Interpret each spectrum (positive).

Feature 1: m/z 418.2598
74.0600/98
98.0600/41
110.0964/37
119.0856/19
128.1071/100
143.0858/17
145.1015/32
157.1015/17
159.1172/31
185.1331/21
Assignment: Ion C24H36NO5+, likely [M+H]+ of C24H35NO5; structure open. (p = 0.81). Observed at 387 s.
Ranked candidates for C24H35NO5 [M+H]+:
0.09 CC(C=CC1CC(C)=CC(=O)O1)=CCC1OC(C)C(NC(=O)C=CC(C)O)CC1C (in silico)
0.09 CC(=O)C=CC(=O)NC1CC(C)C(CC=C(C)C=CC2CC3(CCO2)CO3)OC1C
0.82 other
Peak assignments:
m/z 74.0600 C3H8NO+
m/z 98.0600 C5H8NO+
m/z 110.0964 C7H12N+
m/z 119.0856 C9H11+
m/z 128.1071 C7H14NO+
m/z 143.0858 C11H11+
m/z 145.1015 C11H13+
m/z 157.1015 C12H13+
m/z 159.1172 C12H15+
m/z 185.1331 C14H17+

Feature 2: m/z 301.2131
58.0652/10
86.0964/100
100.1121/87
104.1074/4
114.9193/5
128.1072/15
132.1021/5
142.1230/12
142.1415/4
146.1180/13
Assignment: Ion C15H29N2O4+, likely [M+H]+ of C15H28N2O4; structure open. Class: Carboxylic acids and derivatives. (p = 0.94). Observed at 382 s.
Peak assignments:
m/z 58.0652 C3H8N+
m/z 86.0964 C5H12N+
m/z 100.1121 C6H14N+
m/z 104.1074 C5H14NO+
m/z 128.1072 C7H14NO+
m/z 132.1021 C6H14NO2+
m/z 142.1230 C8H16NO+
m/z 146.1180 C7H16NO2+

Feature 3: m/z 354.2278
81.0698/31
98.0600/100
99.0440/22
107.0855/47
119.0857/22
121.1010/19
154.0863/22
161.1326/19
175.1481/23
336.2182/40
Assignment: Composition C19H32NO5+; not identified further. (p = 0.99). Observed at 391 s.
Peak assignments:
m/z 81.0698 C6H9+
m/z 98.0600 C5H8NO+
m/z 99.0440 C5H7O2+
m/z 107.0855 C8H11+
m/z 119.0857 C9H11+
m/z 121.1010 C9H13+
m/z 154.0863 C8H12NO2+
m/z 161.1326 C12H17+
m/z 175.1481 C13H19+
m/z 336.2182 C19H30NO4+ (H2O lost)

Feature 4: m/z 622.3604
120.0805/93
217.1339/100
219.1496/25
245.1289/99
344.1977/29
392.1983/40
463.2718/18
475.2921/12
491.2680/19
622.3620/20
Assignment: Ion C34H48N5O6+, likely [M+H]+ of C34H47N5O6; structure open. (p = 1.00). Observed at 380 s.
Peak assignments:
m/z 120.0805 C8H10N+
m/z 217.1339 C13H17N2O+
m/z 219.1496 C13H19N2O+
m/z 245.1289 C14H17N2O2+
m/z 344.1977 C19H26N3O3+
m/z 475.2921 C25H39N4O5+
m/z 622.3620 C34H48N5O6+ precursor

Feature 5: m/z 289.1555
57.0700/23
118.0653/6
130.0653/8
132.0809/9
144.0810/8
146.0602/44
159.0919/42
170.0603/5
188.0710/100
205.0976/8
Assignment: Trp-C5:0, C16H20N2O3, [M+H]+, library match (level 2). SMILES CCCCC(=O)NC(Cc1c[nH]c2ccccc12)C(=O)O. Observed at 389 s.
Peak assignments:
m/z 57.0700 C4H9+ (*CCCC)
m/z 118.0653 C8H8N+ (*c1c[nH]c2ccccc12)
m/z 130.0653 C9H8N+ indolylmethyl (quinolinium)
m/z 132.0809 C9H10N+ (*Cc1c[nH]c2ccccc12)
m/z 144.0810 C10H10N+
m/z 146.0602 C9H8NO+
m/z 159.0919 C10H11N2+ tryptophan immonium
m/z 170.0603 C11H8NO+
m/z 188.0710 C11H10NO2+ (*C(Cc1c[nH]c2ccccc12)C(=O)O)
m/z 205.0976 C11H13N2O2+ (*NC(Cc1c[nH]c2ccccc12)C(=O)O)

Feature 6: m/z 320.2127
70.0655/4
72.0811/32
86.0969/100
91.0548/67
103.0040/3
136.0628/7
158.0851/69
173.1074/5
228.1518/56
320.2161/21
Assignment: Composition C21H26N3+; not identified further. (p = 0.99). Observed at 390 s.
Peak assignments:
m/z 70.0655 C4H8N+
m/z 72.0811 C4H10N+
m/z 86.0969 C5H12N+
m/z 91.0548 C7H7+
m/z 173.1074 C11H13N2+

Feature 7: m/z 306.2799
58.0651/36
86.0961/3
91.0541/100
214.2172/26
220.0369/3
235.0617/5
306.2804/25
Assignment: Ion C20H36NO+, likely [M]+ of C20H36NO; structure open. Class: Benzene and substituted derivatives. (p = 0.84). Observed at 391 s.
Ranked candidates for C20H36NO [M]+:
0.07 CCCCCCCCCCCC[N+](C)(O)Cc1ccccc1 (in silico)
0.06 C[N+](C)(CCCCCCCCCCCO)Cc1ccccc1 (in silico)
0.87 other
Peak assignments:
m/z 58.0651 C3H8N+
m/z 91.0541 C7H7+
m/z 214.2172 C13H28NO+ (C7H8 lost)
m/z 306.2804 C20H36NO+ precursor

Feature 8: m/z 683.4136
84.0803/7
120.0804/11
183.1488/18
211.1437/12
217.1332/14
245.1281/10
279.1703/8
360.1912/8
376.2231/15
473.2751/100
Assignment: Ion C36H55N6O7+, likely [M+H]+ of C36H54N6O7; structure open. Class: Polypeptides. (p = 0.99). Observed at 393 s.
Peak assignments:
m/z 84.0803 C5H10N+
m/z 120.0804 C8H10N+
m/z 183.1488 C10H19N2O+
m/z 211.1437 C11H19N2O2+
m/z 217.1332 C13H17N2O+
m/z 245.1281 C14H17N2O2+
m/z 279.1703 C15H23N2O3+
m/z 360.1912 C19H26N3O4+
m/z 376.2231 C20H30N3O4+
m/z 473.2751 C25H37N4O5+

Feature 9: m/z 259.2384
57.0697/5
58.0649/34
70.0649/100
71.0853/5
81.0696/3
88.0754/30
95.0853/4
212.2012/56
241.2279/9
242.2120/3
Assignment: Ion C14H31N2O2+, likely [M+H]+ of C14H30N2O2; structure open. (p = 0.99). Observed at 392 s.
Peak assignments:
m/z 57.0697 C4H9+
m/z 58.0649 C3H8N+
m/z 70.0649 C4H8N+
m/z 71.0853 C5H11+
m/z 88.0754 C4H10NO+
m/z 212.2012 C13H26NO+ (CH5NO lost)
m/z 241.2279 C14H29N2O+ (H2O lost)

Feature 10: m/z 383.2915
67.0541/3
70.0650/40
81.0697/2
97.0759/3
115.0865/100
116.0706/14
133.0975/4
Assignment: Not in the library, but it fragments like FA 16:1 amide of ornithine offset by +13.9793 = +O -H2. 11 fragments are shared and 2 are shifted. Formula C21H38N2O4, [M+H]+. Most simply CH2 oxidized to a carbonyl, position undetermined. Observed at 394 s.
Peak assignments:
m/z 67.0541 C5H7+
m/z 70.0650 C4H8N+
m/z 81.0697 C6H9+
m/z 97.0759 C5H9N2+
m/z 115.0865 C5H11N2O+
m/z 116.0706 C5H10NO2+
m/z 133.0975 C5H13N2O2+

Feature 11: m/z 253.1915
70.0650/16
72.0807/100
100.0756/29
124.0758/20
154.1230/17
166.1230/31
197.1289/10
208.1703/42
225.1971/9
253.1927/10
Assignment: Composition C14H25N2O2+; not identified further. (p = 0.98). Observed at 382 s.
Peak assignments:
m/z 70.0650 C4H8N+
m/z 72.0807 C4H10N+
m/z 100.0756 C5H10NO+
m/z 124.0758 C7H10NO+
m/z 154.1230 C9H16NO+ (C5H9NO lost)
m/z 166.1230 C10H16NO+ (C4H9NO lost)
m/z 197.1289 C10H17N2O2+ (C4H8 lost)
m/z 208.1703 C13H22NO+ (CH3NO lost)
m/z 225.1971 C13H25N2O+ (CO lost)
m/z 253.1927 C14H25N2O2+ precursor

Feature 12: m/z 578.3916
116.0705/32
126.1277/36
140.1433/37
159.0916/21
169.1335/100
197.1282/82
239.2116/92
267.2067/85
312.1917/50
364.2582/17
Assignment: Ion C30H52N5O6+, likely [M+H]+ of C30H51N5O6; structure open. Class: Polypeptides. (p = 0.97). Observed at 386 s.
Peak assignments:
m/z 116.0705 C5H10NO2+
m/z 126.1277 C8H16N+
m/z 140.1433 C9H18N+
m/z 159.0916 C10H11N2+
m/z 169.1335 C9H17N2O+
m/z 197.1282 C10H17N2O2+
m/z 239.2116 C14H27N2O+
m/z 267.2067 C15H27N2O2+
m/z 312.1917 C15H26N3O4+
m/z 364.2582 C20H34N3O3+

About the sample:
Organism: Burkholderia
Instrument: Orbitrap ID-X
Sample metadata: extract: butanol; medium: M20; method: Orbitrap ID-X LC-MS/MS
Data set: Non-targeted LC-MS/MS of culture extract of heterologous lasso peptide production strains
